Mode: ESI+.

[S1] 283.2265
strong (>30%): 95.0860 [C7H11+] 109.1015 [C8H13+] 265.2162 [C17H29O2+]
medium (5-30%): 81.0704 [C6H9+] 107.0859 [C8H11+] 121.1014 [C9H13+] 123.0806 123.1170 [C9H15+] 149.1325 [C11H17+] 268.9779
Annotation?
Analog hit: FA 18:2;O | [M+H]+ | delta -14.0157 | -CH2. Likely C17H30O3, observed as [M+H]+. The formula is firmer than the structure. RT 9.9 min.

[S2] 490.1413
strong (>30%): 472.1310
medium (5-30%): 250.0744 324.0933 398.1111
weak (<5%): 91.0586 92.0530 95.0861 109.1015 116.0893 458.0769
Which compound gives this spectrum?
Unknown. RT 10.0 min.

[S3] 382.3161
strong (>30%): 89.0602 [C4H9O2+] 133.0860 [C6H13O3+]
medium (5-30%): 85.1018 [C6H13+] 177.1122 [C8H17O4+] 215.2007 239.1488 [C10H23O6+] 365.2897 [C19H41O6+]
weak (<5%): 95.0859 151.0964 [C6H15O4+] 196.1693
Annotation?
Likely formula C19H40O6 ([M+NH4]+, ion C19H44NO6+). RT 10.0 min.
Possible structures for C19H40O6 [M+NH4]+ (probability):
- 3,6,9,12,15-Pentaoxatetracosan-1-ol, CCCCCCCCCOCCOCCOCCOCCOCCO (0.30)
- CC(C)CCCCCCOCCOCCOCCOCCOCCO (0.05)
- CCCCCC(C)CCOCCOCCOCCOCCOCCO (0.03)
- something else (0.62)

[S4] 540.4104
strong (>30%): 115.0756 [C6H11O2+] 157.1223 [C9H17O2+]
medium (5-30%): 81.0704 [C6H9+] 97.0652 [C6H9O+] 99.0809 [C6H11O+] 101.0964 [C6H13O+] 109.1015 [C8H13+] 117.0912 [C6H13O2+] 175.1329 [C9H19O3+] 215.1636 [C12H23O3+]
Which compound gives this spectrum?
Likely formula C27H54O9 ([M+NH4]+, ion C27H58NO9+). Likely class: Organooxygen compounds. RT 10.0 min.
Possible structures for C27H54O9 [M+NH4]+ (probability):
- C=CCOCC(C)OCC(C)OCC(C)OCC(C)OCC(C)OCC(C)OCC(C)OCC(C)O (in silico) (0.20)
- something else (0.80)

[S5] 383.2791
strong (>30%): 95.0860 [C7H11+] 109.1015 [C8H13+] 121.1014 [C9H13+] 137.0961 [C9H13O+] 319.2632 [C21H35O2+] 329.2474 [C22H33O2+] 347.2578 [C22H35O3+]
medium (5-30%): 107.0859 [C8H11+] 155.1066 [C9H15O2+] 277.2525 [C19H33O+]
Identity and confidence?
Ion formula C22H39O5+; adduct and structure open. RT 10.1 min.

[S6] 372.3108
strong (>30%): 95.0860 [C7H11+] 109.1015 [C8H13+] 121.1014 [C9H13+] 123.1170 [C9H15+] 149.1324 [C11H17+] 151.1481 [C11H19+] 309.2790 [C20H37O2+] 319.2628 [C21H35O2+] 337.2734 [C21H37O3+]
medium (5-30%): 81.0704 [C6H9+]
Annotation?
Likely formula C21H38O4 ([M+NH4]+, ion C21H42NO4+). RT 10.1 min.

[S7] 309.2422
strong (>30%): 111.1172 [C8H15+] 193.1224 [C12H17O2+]
medium (5-30%): 81.0705 [C6H9+] 83.0862 [C6H11+] 95.0860 [C7H11+] 97.1017 [C7H13+] 107.0859 [C8H11+] 109.1015 [C8H13+] 121.1014 [C9H13+] 137.0961 [C9H13O+]
What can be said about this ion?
Ion formula C19H33O3+; adduct and structure open. RT 10.1 min.

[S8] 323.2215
strong (>30%): 149.0962 [C10H13O+] 291.1953 [C18H27O3+]
medium (5-30%): 93.0704 [C7H9+] 95.0860 [C7H11+] 107.0859 [C8H11+] 109.1015 [C8H13+] 121.1014 [C9H13+] 137.0962 [C9H13O+] 163.1118 [C11H15O+] 181.1223 [C11H17O2+]
Annotation?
Ion formula C19H31O4+; adduct and structure open. RT 10.2 min.

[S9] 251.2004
strong (>30%): 81.0705 [C6H9+] 93.0704 [C7H9+] 95.0861 [C7H11+] 99.0809 [C6H11O+] 109.1016 [C8H13+] 121.1015 [C9H13+] 125.0963 [C8H13O+] 135.1170 [C10H15+] 233.1900 [C16H25O+] 251.2006 [C16H27O2+ (precursor)]
Identity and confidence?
Ion formula C16H27O2+; adduct and structure open. RT 10.2 min.

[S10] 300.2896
strong (>30%): 83.0861 [C6H11+] 97.1016 [C7H13+] 247.2418 [C18H31+] 265.2524 [C18H33O+] 282.2789 [C18H36NO+]
medium (5-30%): 81.0704 [C6H9+] 95.0860 [C7H11+] 111.1171 [C8H15+] 121.1013 [C9H13+] 135.1168 [C10H15+]
Best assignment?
Ion formula C18H38NO2+; adduct and structure open. RT 10.2 min.

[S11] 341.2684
strong (>30%): 95.0860 [C7H11+] 109.1015 [C8H13+] 123.1170 [C9H15+] 137.1325 [C10H17+]
medium (5-30%): 81.0705 [C6H9+] 83.0861 [C6H11+] 121.1014 [C9H13+] 135.1168 [C10H15+] 277.2526 [C19H33O+] 296.2944
Best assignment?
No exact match. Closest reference: Nephromopsic acid, CCCCCCCCCCCCCC1OC(=O)C(C)C1C(=O)O ([M+H]+ 327.2530), shifted by +14.0157 (+CH2). Likely C20H36O4, observed as [M+H]+. The formula is firmer than the structure. RT 10.2 min.

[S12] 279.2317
strong (>30%): 81.0705 [C6H9+] 95.0860 [C7H11+] 109.1015 [C8H13+] 121.1014 [C9H13+] 149.0234 167.0856 195.0804 223.0753 251.0703 279.2303 [C18H31O2+ (precursor)]
Annotation?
Ion formula C18H31O2+; adduct and structure open. RT 10.2 min.

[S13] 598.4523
strong (>30%): 99.0809 [C6H11O+] 115.0756 [C6H11O2+] 157.1224 [C9H17O2+]
medium (5-30%): 81.0705 [C6H9+] 97.0653 [C6H9O+] 101.0965 [C6H13O+] 117.0913 [C6H13O2+] 175.1330 [C9H19O3+] 215.1641 [C12H23O3+]
weak (<5%): 87.0448
Best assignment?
Likely formula C30H60O10 ([M+NH4]+, ion C30H64NO10+). Likely class: Organooxygen compounds. RT 10.3 min.
Possible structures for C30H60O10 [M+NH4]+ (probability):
- C=CCOCC(C)OCC(C)OCC(C)OCC(C)OCC(C)OCC(C)OCC(C)OCC(C)OCC(C)O (in silico) (0.16)
- C=CCOC(C)COC(C)COC(C)COC(C)COC(C)COC(C)COC(C)COC(C)COC(C)CO (in silico) (0.04)
- 1,5,9,13,17,21,25,29,33,37-decaoxacyclotetracontane, C1COCCCOCCCOCCCOCCCOCCCOCCCOCCCOCCCOCCCOC1 (0.03)
- something else (0.77)

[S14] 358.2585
strong (>30%): 225.1485 [C13H21O3+] 277.1799 [C17H25O3+] 281.2111 [C17H29O3+] 291.1954 [C18H27O3+] 309.2059 [C18H29O4+]
medium (5-30%): 95.0860 [C7H11+] 109.1015 [C8H13+] 123.1170 [C9H15+] 137.1326 [C10H17+] 249.1848 [C16H25O2+]
Which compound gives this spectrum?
Ion formula C19H36NO5+; adduct and structure open. RT 10.3 min.

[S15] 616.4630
strong (>30%): 89.0602 [C4H9O2+] 133.0860 [C6H13O3+]
medium (5-30%): 85.1017 [C6H13+] 87.0445 [C4H7O2+] 117.0912 [C6H13O2+] 177.1123 [C8H17O4+] 229.2164 [C14H29O2+]
weak (<5%): 141.1638 273.2427 [C16H33O3+] 599.4338
What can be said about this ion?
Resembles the [M+NH4]+ spectrum of Polidocanol (CCCCCCCCCCCCOCCOCCOCCOCCOCCOCCOCCOCCOCCO, m/z 600.4681); the precursor differs by +O. Likely C30H62O11, observed as [M+NH4]+. Suggests an extra oxygen (hydroxylated or oxidized form). The scaffold is a hypothesis. RT 10.3 min.

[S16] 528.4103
strong (>30%): 89.0602 [C4H9O2+] 133.0860 [C6H13O3+]
medium (5-30%): 85.1017 [C6H13+] 87.0446 [C4H7O2+] 117.0912 [C6H13O2+] 177.1122 [C8H17O4+] 229.2162 [C14H29O2+] 371.2274 [C16H35O9+] 511.3845 [C26H55O9+]
weak (<5%): 273.2421 [C16H33O3+]
Identity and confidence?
Likely formula C26H54O9 ([M+NH4]+, ion C26H58NO9+). RT 10.3 min.
Possible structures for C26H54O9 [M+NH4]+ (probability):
- CCCCCCCCCCOCCOCCOCCOCCOCCOCCOCCOCCO (0.46)
- CC(C)CCCCCCCOCCOCCOCCOCCOCCOCCOCCOCCO (0.05)
- something else (0.49)

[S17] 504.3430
strong (>30%): 86.0970 [C5H12N+] 429.3111 [C26H41N2O3+] 472.1309
medium (5-30%): 147.1168 [C11H15+] 189.1243 [C8H17N2O3+] 203.1796 [C15H23+] 250.0745 [C15H10N2O2+•] 288.2320 [C19H30NO+] 316.2274 [C20H30NO2+] 324.0934
What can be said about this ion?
Likely formula C28H45N3O5 ([M+H]+, ion C28H46N3O5+). RT 10.3 min.
Possible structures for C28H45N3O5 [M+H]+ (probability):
- Antillatoxin, C=C1CC(O)=NC(C)C(=O)N(C)C(C(C)C)C(O)=NCC(=O)OC(C(C)=CC(C)=CC(C)(C)C)C1C (0.48)
- C=C1CC(=O)NC(C)C(=O)N(C)C(CCC)C(=O)NCC(=O)OC(C(C)=CC(C)=CC(C)(C)C)C1C (0.11)
- something else (0.41)

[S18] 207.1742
strong (>30%): 95.0860 [C7H11+] 119.0858 [C9H11+] 133.1012 [C10H13+] 189.1637 [C14H21+] 207.1743 [C14H23O+ (precursor)]
medium (5-30%): 81.0704 [C6H9+] 93.0703 [C7H9+] 107.0859 [C8H11+] 109.1015 [C8H13+] 147.1167 [C11H15+]
Identity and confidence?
Ion formula C14H23O+; adduct and structure open. RT 10.3 min.

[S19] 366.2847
strong (>30%): 85.1017 [C6H13+] 89.0602 [C4H9O2+] 95.0859 [C7H11+] 103.0393 [C4H7O3+] 109.1015 [C8H13+] 133.0858 [C6H13O3+] 163.0968 [C7H15O4+] 195.1227 [C8H19O5+] 325.1405 348.2585
Which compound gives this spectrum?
Ion formula C18H40NO6+; adduct and structure open. RT 10.4 min.

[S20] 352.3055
strong (>30%): 89.0602 133.0860 195.1227 [C8H19O5+] 335.2790 [C18H39O5+]
medium (5-30%): 85.1017 [C6H13+] 107.0706 [C4H11O3+] 151.0965 [C6H15O4+] 177.1121 268.9782 285.0092
What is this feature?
Likely formula C18H38O5 ([M+NH4]+, ion C18H42NO5+). RT 10.4 min.
Possible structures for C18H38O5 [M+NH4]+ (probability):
- 2-[2-[2-(2-decoxyethoxy)ethoxy]ethoxy]ethanol, CCCCCCCCCCOCCOCCOCCOCCO (0.37)
- 2-[2-[2-[2-(8-methylnonoxy)ethoxy]ethoxy]ethoxy]ethanol, CC(C)CCCCCCCOCCOCCOCCOCCO (0.05)
- something else (0.58)

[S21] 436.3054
strong (>30%): 148.1120 [C10H14N+] 149.0961 [C10H13O+] 166.1226 [C10H16NO+]
medium (5-30%): 95.0860 [C7H11+] 109.1016 [C8H13+] 326.2478 [C22H32NO+] 344.2583 [C22H34NO2+]
weak (<5%): 127.1123 [C8H15O+] 358.2758 376.2847 [C23H38NO3+]
Identity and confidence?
Ion formula C25H42NO5+; adduct and structure open. RT 10.4 min.

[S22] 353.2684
strong (>30%): 81.0704 [C6H9+] 95.0860 [C7H11+] 107.0859 [C8H11+] 109.1015 [C8H13+] 121.1014 [C9H13+] 123.1170 [C9H15+] 289.2528 [C20H33O+] 307.2627 317.2474 [C21H33O2+] 335.2587 [C21H35O3+]
Annotation?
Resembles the [M+H]+ spectrum of Acaranoic acid (CCCCCCCCCCC1CC(C(=O)O)C(C)C(=O)O1, m/z 299.2217); the precursor differs by +C4H6. Likely C21H36O4, observed as [M+H]+. The scaffold is a hypothesis. RT 10.4 min.

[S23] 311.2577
strong (>30%): 81.0705 [C6H9+] 95.0860 [C7H11+] 109.1015 [C8H13+] 123.1170 [C9H15+] 293.2473 [C19H33O2+]
medium (5-30%): 107.0859 [C8H11+] 121.1013 [C9H13+] 135.1169 [C10H15+] 137.1325 [C10H17+] 149.1324 [C11H17+]
Best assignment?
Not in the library, but it fragments like FA 20:2 offset by +1.9793 = +O -CH2. That gives C19H34O3 ([M+H]+). Treat the relationship as a lead only. RT 10.4 min.

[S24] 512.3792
strong (>30%): 89.0601 [C4H9O2+] 103.0393 [C4H7O3+] 133.0859 [C6H13O3+] 327.2010 [C14H31O8+]
medium (5-30%): 85.1017 [C6H13+] 87.0445 [C4H7O2+] 103.0756 [C5H11O2+] 177.1120 [C8H17O4+]
weak (<5%): 239.1486 283.1747
What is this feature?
Likely formula C25H50O9 ([M+NH4]+, ion C25H54NO9+). RT 10.6 min.
Possible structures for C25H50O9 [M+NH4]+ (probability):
- CCCCCCCCCCCOCCOCCOCCOCCOCCOCCOCC(=O)O (0.43)
- something else (0.57)

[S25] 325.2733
strong (>30%): 95.0860 [C7H11+] 109.1015 [C8H13+] 123.1171 [C9H15+] 151.1482 [C11H19+] 307.2628 [C20H35O2+]
medium (5-30%): 81.0705 [C6H9+] 107.0859 [C8H11+] 121.1014 [C9H13+] 137.1325 [C10H17+] 149.1325 [C11H17+]
Annotation?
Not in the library, but it fragments like FA 20:2 offset by +15.9949 = +O. That gives C20H36O3 ([M+H]+). Most simply an extra oxygen (hydroxylated or oxidized form), position undetermined. Treat the relationship as a lead only. RT 10.6 min.

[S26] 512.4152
strong (>30%): 89.0602 [C4H9O2+] 133.0859 [C6H13O3+] 327.2011 [C14H31O8+]
medium (5-30%): 177.1120 [C8H17O4+]
weak (<5%): 85.1017 87.0446 221.1381 239.1487 [C10H23O6+] 283.1749 [C12H27O7+]
Annotation?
Likely formula C26H54O8 ([M+NH4]+, ion C26H58NO8+). RT 10.6 min.
Possible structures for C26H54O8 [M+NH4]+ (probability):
- Dodecylheptaglycol, CCCCCCCCCCCCOCCOCCOCCOCCOCCOCCOCCO (0.30)
- CCCCCCCCCCC(C)OCCOCCOCCOCCOCCOCCOCCO (in silico) (0.05)
- something else (0.65)

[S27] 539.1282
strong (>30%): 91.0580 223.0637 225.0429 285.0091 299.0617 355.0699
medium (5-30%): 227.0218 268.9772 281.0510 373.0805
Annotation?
Unknown. RT 10.7 min.

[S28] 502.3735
strong (>30%): 89.0602 121.0649 [C8H9O+] 133.0859 165.0909 [C10H13O2+] 291.2314 359.2061 [C18H31O7+]
medium (5-30%): 85.1017 [C6H13+] 209.1170 [C12H17O3+] 247.2054 [C17H27O+] 485.3468 [C27H49O7+]
Identity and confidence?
Ion formula C27H52NO7+; adduct and structure open. RT 10.7 min.

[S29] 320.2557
strong (>30%): 320.2558 [C18H35NNaO2+ (precursor)]
medium (5-30%): 219.1744 [C15H23O+]
weak (<5%): 85.1017 [C6H13+] 89.0602 90.0634 95.0861 [C7H11+] 109.1015 [C8H13+] 114.0915 [C6H12NO+] 151.0967 261.2213 [C18H29O+]
Which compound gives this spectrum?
Ion formula C18H35NNaO2+; adduct and structure open. Another ion of the same compound would help confirm this. RT 10.7 min.

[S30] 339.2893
strong (>30%): 95.0860 [C7H11+] 109.1015 [C8H13+] 121.1014 [C9H13+] 123.1170 [C9H15+] 137.0961 [C9H13O+] 149.1325 [C11H17+] 151.1481 [C11H19+] 321.2787 [C21H37O2+]
medium (5-30%): 81.0705 [C6H9+] 83.0861 [C6H11+]
What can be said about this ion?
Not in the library, but it fragments like FA 18:2 offset by +58.0419 = +C3H6O. So [M+H]+ of C21H38O3. Treat the relationship as a lead only. RT 10.7 min.

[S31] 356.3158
strong (>30%): 95.0860 [C7H11+] 109.1015 [C8H13+] 123.1170 [C9H15+] 151.1481 [C11H19+] 321.2787 [C21H37O2+] 339.2894 [C21H39O3+]
medium (5-30%): 83.0861 [C6H11+] 137.0962 [C9H13O+] 149.1326 [C11H17+] 303.2682 [C21H35O+]
Identity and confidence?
Likely formula C21H38O3 ([M+NH4]+, ion C21H42NO3+). RT 10.7 min.

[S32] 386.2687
strong (>30%): 103.0546 [C8H7+] 132.0809 [C9H10N+] 133.0649 [C9H9O+] 135.0805 [C9H11O+] 148.0756 [C9H10NO+] 149.0597 [C9H9O2+] 150.0913 [C9H12NO+] 354.2428 [C23H32NO2+]
medium (5-30%): 93.0704 [C7H9+] 109.1015 [C8H13+]
What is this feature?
Ion formula C24H36NO3+; adduct and structure open. RT 10.8 min.

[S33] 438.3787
strong (>30%): 85.1018 [C6H13+] 89.0602 103.0394 [C4H7O3+] 133.0860 239.1489 [C10H23O6+]
medium (5-30%): 87.0447 [C4H7O2+] 103.0757 [C5H11O2+] 177.1123 207.1228 [C9H19O5+] 421.3538 [C23H49O6+]
Which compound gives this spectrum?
Likely formula C23H48O6 ([M+NH4]+, ion C23H52NO6+). RT 10.8 min.
Possible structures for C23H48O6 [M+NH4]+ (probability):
- 2-[2-[2-[2-(2-tridecoxyethoxy)ethoxy]ethoxy]ethoxy]ethanol, CCCCCCCCCCCCCOCCOCCOCCOCCOCCO (0.30)
- something else (0.70)

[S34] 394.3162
strong (>30%): 85.0654 [C5H9O+] 85.1017 [C6H13+] 89.0602 [C4H9O2+] 133.0860 [C6H13O3+] 195.1227 [C8H19O5+] 377.3262
medium (5-30%): 103.0393 [C4H7O3+] 113.0964 [C7H13O+] 151.0965 [C6H15O4+] 177.1120 [C8H17O4+]
What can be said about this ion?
Likely formula C20H40O6 ([M+NH4]+, ion C20H44NO6+). RT 10.8 min.

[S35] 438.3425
strong (>30%): 85.1017 [C6H13+] 89.0602 [C4H9O2+] 133.0860 [C6H13O3+] 239.1488 [C10H23O6+] 421.3524
medium (5-30%): 151.0965 [C6H15O4+] 169.0414 177.1121 [C8H17O4+]
weak (<5%): 168.0572 195.1227 [C8H19O5+]
Annotation?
Likely formula C22H44O7 ([M+NH4]+, ion C22H48NO7+). RT 10.8 min.
Possible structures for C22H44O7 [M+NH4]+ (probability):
- 3,6,9,12,15-Pentaoxaheptacosanoicacid, CCCCCCCCCCCCOCCOCCOCCOCCOCC(=O)O (0.30)
- CCCCCCCCCCCCOC(=O)COCCOCCOCCOCCO (in silico) (0.03)
- something else (0.67)

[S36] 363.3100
strong (>30%): 89.0602 133.0860
medium (5-30%): 85.1017 [C6H13+] 107.0706 [C4H11O3+] 151.0965 [C6H15O4+] 177.1121 195.1227 [C8H19O5+] 363.3109 [C20H43O5+ (precursor)]
weak (<5%): 97.1016
Which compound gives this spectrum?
Ion formula C20H43O5+; adduct and structure open. Likely class: Organooxygen compounds. RT 10.9 min.

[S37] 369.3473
strong (>30%): 197.2012 [C12H25N2+] 198.1852 [C12H24NO+]
medium (5-30%): 81.0705 [C6H9+] 95.0859 [C7H11+] 109.1016 [C8H13+] 114.0554 [C5H8NO2+] 131.0817 [C5H11N2O2+] 135.1171 [C10H15+] 215.2120 [C12H27N2O+] 324.3262 [C21H42NO+]
What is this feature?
Likely formula C22H44N2O2 ([M+H]+, ion C22H45N2O2+). RT 11.0 min.
Possible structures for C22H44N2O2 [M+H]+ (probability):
- N-[2-(decanoylamino)ethyl]decanamide, CCCCCCCCCC(=O)NCCNC(=O)CCCCCCCCC (0.35)
- something else (0.65)

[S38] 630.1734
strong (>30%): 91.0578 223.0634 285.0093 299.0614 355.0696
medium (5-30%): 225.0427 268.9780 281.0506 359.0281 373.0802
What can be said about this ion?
No confident match or formula. RT 11.0 min.

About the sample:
Source given for the study: environmental samples
MS platform: Q Exactive
Preparation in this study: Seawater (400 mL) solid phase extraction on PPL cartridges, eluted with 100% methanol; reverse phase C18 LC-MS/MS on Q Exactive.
Setting: nearshore
Material: seawater dissolved organic matter
Method: C18 reverse phase, Q Exactive
Extract: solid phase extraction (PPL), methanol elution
Depth (m): 12
Data set: DOM samples from Aruba 2019
Accession: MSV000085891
